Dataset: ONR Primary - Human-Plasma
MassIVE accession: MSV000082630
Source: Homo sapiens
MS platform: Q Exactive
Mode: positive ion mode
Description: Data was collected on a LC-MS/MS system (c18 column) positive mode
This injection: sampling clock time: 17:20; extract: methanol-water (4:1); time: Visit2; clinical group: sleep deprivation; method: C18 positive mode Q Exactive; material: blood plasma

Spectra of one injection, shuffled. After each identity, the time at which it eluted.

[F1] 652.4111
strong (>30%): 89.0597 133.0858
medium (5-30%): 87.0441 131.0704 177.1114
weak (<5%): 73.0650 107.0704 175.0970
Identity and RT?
Tentative: HO-PEG14-OH (C28H58O15, [M+NH4]+), OCCOCCOCCOCCOCCOCCOCCOCCOCCOCCOCCOCCOCCOCCO, or a close isomer. Retention time: 3.1 min.
Peak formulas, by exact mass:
- 177.1114 = C8H17O4+
- 175.0970 = C8H15O4+
- 133.0858 = C6H13O3+
- 131.0704 = C6H11O3+
- 89.0597 = C4H9O2+
- 87.0441 = C4H7O2+
- 73.0650 = C4H9O+

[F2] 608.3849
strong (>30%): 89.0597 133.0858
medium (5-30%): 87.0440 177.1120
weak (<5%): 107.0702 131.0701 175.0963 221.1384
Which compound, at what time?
Tentative: HO-PEG13-OH (C26H54O14, [M+NH4]+), OCCOCCOCCOCCOCCOCCOCCOCCOCCOCCOCCOCCOCCO, or a close isomer. Retention time: 3.0 min.
Peak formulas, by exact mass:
- 221.1384 = C10H21O5+
- 177.1120 = C8H17O4+
- 133.0858 = C6H13O3+
- 89.0597 = C4H9O2+
- 87.0440 = C4H7O2+

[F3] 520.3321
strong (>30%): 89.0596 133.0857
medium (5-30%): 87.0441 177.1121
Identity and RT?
undecaethylene glycol, C22H46O12, [M+NH4]+, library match (level 2). SMILES O(CCO)CCOCCOCCOCCOCCOCCOCCOCCOCCOCCO. Retention time: 2.9 min.
Peak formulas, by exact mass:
- 177.1121 = C8H17O4+ (piece *CCOCCOCCOCCO)
- 133.0857 = C6H13O3+ (piece *CCOCCOCCO)
- 89.0596 = C4H9O2+ (piece *CCOCCO)
- 87.0441 = C4H7O2+

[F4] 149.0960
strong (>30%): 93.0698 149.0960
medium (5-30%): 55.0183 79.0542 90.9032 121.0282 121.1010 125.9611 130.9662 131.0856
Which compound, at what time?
The ion is C10H13O+. Estimated probability 1.00. Retention time: 2.9 min.
Peak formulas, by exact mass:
- 149.0960 = C10H13O+ (precursor)
- 131.0856 = C10H11+ (H2O lost)
- 121.1010 = C9H13+ (CO lost)
- 93.0698 = C7H9+ (C3H4O lost)
- 79.0542 = C6H7+ (C4H6O lost)
- 55.0183 = C3H3O+ (C7H10 lost)
Structure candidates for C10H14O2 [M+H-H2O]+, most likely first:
- 4-cyclohexa-1,5-dien-1-ylbutanoic acid, O=C(O)CCCC1=CCCC=C1 (0.04)
- not listed (0.96)

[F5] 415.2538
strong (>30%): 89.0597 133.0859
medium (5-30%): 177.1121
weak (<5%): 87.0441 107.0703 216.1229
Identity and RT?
Formula C18H38O10, ion [M+H]+. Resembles Nonaethylene glycol (OCCOCCOCCOCCOCCOCCOCCOCCOCCO) but not peak for peak; possibly an isomer. Retention time: 2.6 min.
Peak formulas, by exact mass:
- 177.1121 = C8H17O4+
- 133.0859 = C6H13O3+
- 107.0703 = C4H11O3+
- 89.0597 = C4H9O2+
- 87.0441 = C4H7O2+

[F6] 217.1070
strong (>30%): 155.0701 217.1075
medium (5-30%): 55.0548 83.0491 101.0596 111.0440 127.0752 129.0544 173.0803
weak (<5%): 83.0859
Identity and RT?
C10H17O5+; most likely C10H16O5 as [M+H]+. No structure assigned. Estimated probability 0.89. Retention time: 2.8 min.
Peak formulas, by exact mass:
- 217.1075 = C10H17O5+ (precursor)
- 173.0803 = C8H13O4+ (C2H4O lost)
- 155.0701 = C8H11O3+ (C2H6O2 lost)
- 129.0544 = C6H9O3+ (C4H8O2 lost)
- 127.0752 = C7H11O2+ (C3H6O3 lost)
- 111.0440 = C6H7O2+
- 101.0596 = C5H9O2+
- 83.0859 = C6H11+
- 83.0491 = C5H7O+
- 55.0548 = C4H7+
Structure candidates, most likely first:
- Lactone G (AA-DEG), O=C1CCCCC(=O)OCCOCCO1 as [M+H]+ (0.30)
- bis(2-hydroxyethyl) hexanedioate, O=C(CCCCC(=O)OCCO)OCCO as [M+H-H2O]+ (0.14)
- not listed (0.56)

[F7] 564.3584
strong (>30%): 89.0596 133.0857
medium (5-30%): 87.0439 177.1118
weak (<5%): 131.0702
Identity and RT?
Putatively dodecaethylene glycol (C24H50O13, [M+NH4]+): OCCOCCOCCOCCOCCOCCOCCOCCOCCOCCOCCOCCO. Retention time: 2.9 min.
Peak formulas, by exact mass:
- 177.1118 = C8H17O4+ (piece *CCOCCOCCOCCO)
- 133.0857 = C6H13O3+ (piece *CCOCCOCCO)
- 131.0702 = C6H11O3+
- 89.0596 = C4H9O2+ (piece *CCOCCO)
- 87.0439 = C4H7O2+

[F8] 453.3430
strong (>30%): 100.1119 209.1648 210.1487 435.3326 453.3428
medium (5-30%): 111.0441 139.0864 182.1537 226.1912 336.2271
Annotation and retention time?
The ion is C24H45N4O4+. Estimated probability 1.00. Retention time: 3.0 min.
Peak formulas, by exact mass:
- 453.3428 = C24H45N4O4+ (precursor)
- 435.3326 = C24H43N4O3+ (H2O lost)
- 336.2271 = C18H30N3O3+
- 226.1912 = C12H24N3O+
- 210.1487 = C12H20NO2+
- 209.1648 = C12H21N2O+
- 182.1537 = C11H20NO+
- 139.0864 = C7H11N2O+
- 111.0441 = C6H7O2+
- 100.1119 = C6H14N+

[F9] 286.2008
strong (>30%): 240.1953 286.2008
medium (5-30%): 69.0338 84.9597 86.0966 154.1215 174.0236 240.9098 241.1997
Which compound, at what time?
The ion is C15H28NO4+. Estimated probability 1.00. Retention time: 3.2 min.
Peak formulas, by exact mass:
- 286.2008 = C15H28NO4+ (precursor)
- 240.1953 = C14H26NO2+ (CH2O2 lost)
- 154.1215 = C9H16NO+
- 86.0966 = C5H12N+
- 69.0338 = C4H5O+

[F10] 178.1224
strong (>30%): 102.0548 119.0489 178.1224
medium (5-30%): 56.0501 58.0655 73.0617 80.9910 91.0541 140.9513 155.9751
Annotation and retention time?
The ion is C11H16NO+. Estimated probability 1.00. Retention time: 2.4 min.
Peak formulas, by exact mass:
- 178.1224 = C11H16NO+ (precursor)
- 119.0489 = C8H7O+ (C3H9N lost)
- 91.0541 = C7H7+ (C4H9NO lost)
- 58.0655 = C3H8N+
- 56.0501 = C3H6N+
Structure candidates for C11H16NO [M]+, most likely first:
- (2-formylphenyl)methyl-trimethylazanium, C[N+](C)(C)Cc1ccccc1C=O (0.29)
- trimethyl(phenacyl)azanium, C[N+](C)(C)CC(=O)c1ccccc1 (0.17)
- trimethyl-(4-methylbenzoyl)azanium, Cc1ccc(C(=O)[N+](C)(C)C)cc1 (0.06)
- [(E)-2-(4-hydroxyphenyl)ethenyl]-trimethylazanium, C[N+](C)(C)C=Cc1ccc(O)cc1 (0.05)
- (3-formylphenyl)methyl-trimethylazanium, C[N+](C)(C)Cc1cccc(C=O)c1 (0.05)
- not listed (0.38)

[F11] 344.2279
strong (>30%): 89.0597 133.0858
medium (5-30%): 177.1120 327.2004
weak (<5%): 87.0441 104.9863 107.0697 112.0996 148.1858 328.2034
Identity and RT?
C14H30O8, seen as [M+NH4]+; assigned to heptaethylene glycol, OCCOCCOCCOCCOCCOCCOCCO. Estimated probability 0.96. Retention time: 2.2 min.
Peak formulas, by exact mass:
- 327.2004 = C14H31O8+ (NH3 lost)
- 177.1120 = C8H17O4+ (piece *CCOCCOCCOCCO)
- 133.0858 = C6H13O3+ (piece *CCOCCOCCO)
- 89.0597 = C4H9O2+ (piece *CCOCCO)
Structure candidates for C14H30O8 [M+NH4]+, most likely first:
- heptaethylene glycol, OCCOCCOCCOCCOCCOCCOCCO (0.96)
- not listed (0.04)

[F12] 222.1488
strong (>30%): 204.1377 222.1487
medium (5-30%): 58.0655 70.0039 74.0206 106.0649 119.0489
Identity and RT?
The ion is C13H20NO2+. Estimated probability 0.99. Retention time: 2.5 min.
Peak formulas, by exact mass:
- 222.1487 = C13H20NO2+ (precursor)
- 204.1377 = C13H18NO+ (H2O lost)
- 119.0489 = C8H7O+
- 106.0649 = C7H8N+
- 58.0655 = C3H8N+

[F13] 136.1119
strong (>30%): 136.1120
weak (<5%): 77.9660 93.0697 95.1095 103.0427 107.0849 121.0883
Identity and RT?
The ion is C9H14N+. Estimated probability 1.00. Retention time: 3.6 min.
Peak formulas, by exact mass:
- 136.1120 = C9H14N+ (precursor)
- 121.0883 = C8H11N+•
- 107.0849 = C8H11+ (CH3N lost)
- 93.0697 = C7H9+ (C2H5N lost)

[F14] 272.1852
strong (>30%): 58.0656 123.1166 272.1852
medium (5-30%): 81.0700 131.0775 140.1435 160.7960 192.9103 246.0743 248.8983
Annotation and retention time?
C14H26NO4+; most likely C14H25NO4 as [M+H]+. No structure assigned. Estimated probability 0.96. Retention time: 2.2 min.
Peak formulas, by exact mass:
- 272.1852 = C14H26NO4+ (precursor)
- 140.1435 = C9H18N+
- 123.1166 = C9H15+
- 81.0700 = C6H9+
- 58.0656 = C3H8N+
Structure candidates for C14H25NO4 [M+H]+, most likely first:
- COC(=O)CCC(=O)OC1CC(C)(C)NC(C)(C)C1 (0.25)
- CC1(C)CC(OC(=O)CCCC(=O)O)CC(C)(C)N1 (0.23)
- CC(CC(=O)OC1CC(C)(C)NC(C)(C)C1)C(=O)O (0.04)
- not listed (0.48)

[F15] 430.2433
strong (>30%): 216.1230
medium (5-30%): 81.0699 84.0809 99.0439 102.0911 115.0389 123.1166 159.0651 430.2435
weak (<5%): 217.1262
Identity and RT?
The ion is C21H36NO8+. Estimated probability 0.99. Retention time: 3.1 min.
Peak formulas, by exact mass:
- 430.2435 = C21H36NO8+ (precursor)
- 216.1230 = C10H18NO4+
- 159.0651 = C7H11O4+
- 123.1166 = C9H15+
- 115.0389 = C5H7O3+
- 102.0911 = C5H12NO+
- 99.0439 = C5H7O2+
- 84.0809 = C5H10N+
- 81.0699 = C6H9+

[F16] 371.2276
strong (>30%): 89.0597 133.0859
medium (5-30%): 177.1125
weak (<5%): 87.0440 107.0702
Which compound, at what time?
C16H34O9, seen as [M+H]+; assigned to Octaethylene glycol, OCCOCCOCCOCCOCCOCCOCCOCCO. Likely class: Organooxygen compounds. Estimated probability 0.92. Retention time: 2.5 min.
Peak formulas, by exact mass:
- 177.1125 = C8H17O4+ (piece *CCOCCOCCOCCO)
- 133.0859 = C6H13O3+ (piece *CCOCCOCCO)
- 89.0597 = C4H9O2+ (piece *CCOCCO)
- 87.0440 = C4H7O2+
Structure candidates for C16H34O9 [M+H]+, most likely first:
- Octaethylene glycol, OCCOCCOCCOCCOCCOCCOCCOCCO (0.92)
- not listed (0.08)

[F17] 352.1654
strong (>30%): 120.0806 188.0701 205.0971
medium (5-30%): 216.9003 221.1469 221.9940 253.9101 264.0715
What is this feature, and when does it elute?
H-phe-trp-oh, NC(Cc1ccccc1)C(=O)NC(Cc1c[nH]c2ccccc12)C(=O)O or a close isomer (C20H21N3O3, [M+H]+). Estimated probability 0.97. Retention time: 3.1 min.
Peak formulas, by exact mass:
- 205.0971 = C11H13N2O2+
- 188.0701 = C11H10NO2+
- 120.0806 = C8H10N+
Structure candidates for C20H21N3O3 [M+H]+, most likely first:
- H-phe-trp-oh, NC(Cc1ccccc1)C(=O)NC(Cc1c[nH]c2ccccc12)C(=O)O (0.97)
- not listed (0.03)

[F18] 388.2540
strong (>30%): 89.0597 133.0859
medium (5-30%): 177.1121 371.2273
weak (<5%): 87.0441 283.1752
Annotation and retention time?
C16H34O9, seen as [M+NH4]+; assigned to Octaethylene glycol, OCCOCCOCCOCCOCCOCCOCCOCCO. Estimated probability 0.91. Retention time: 2.5 min.
Peak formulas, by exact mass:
- 371.2273 = C16H35O9+ (NH3 lost)
- 177.1121 = C8H17O4+ (piece *CCOCCOCCOCCO)
- 133.0859 = C6H13O3+ (piece *CCOCCOCCO)
- 89.0597 = C4H9O2+ (piece *CCOCCO)
Structure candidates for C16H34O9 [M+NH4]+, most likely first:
- Octaethylene glycol, OCCOCCOCCOCCOCCOCCOCCOCCO (0.91)
- not listed (0.09)

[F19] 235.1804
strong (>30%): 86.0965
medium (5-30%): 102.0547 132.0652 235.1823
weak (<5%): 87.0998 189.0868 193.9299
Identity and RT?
C14H23N2O+; most likely C14H22N2O as [M+H]+. No structure assigned. Likely class: Benzene and substituted derivatives. Estimated probability 0.99. Retention time: 2.3 min.
Peak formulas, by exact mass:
- 235.1823 = C14H23N2O+ (precursor)
- 86.0965 = C5H12N+
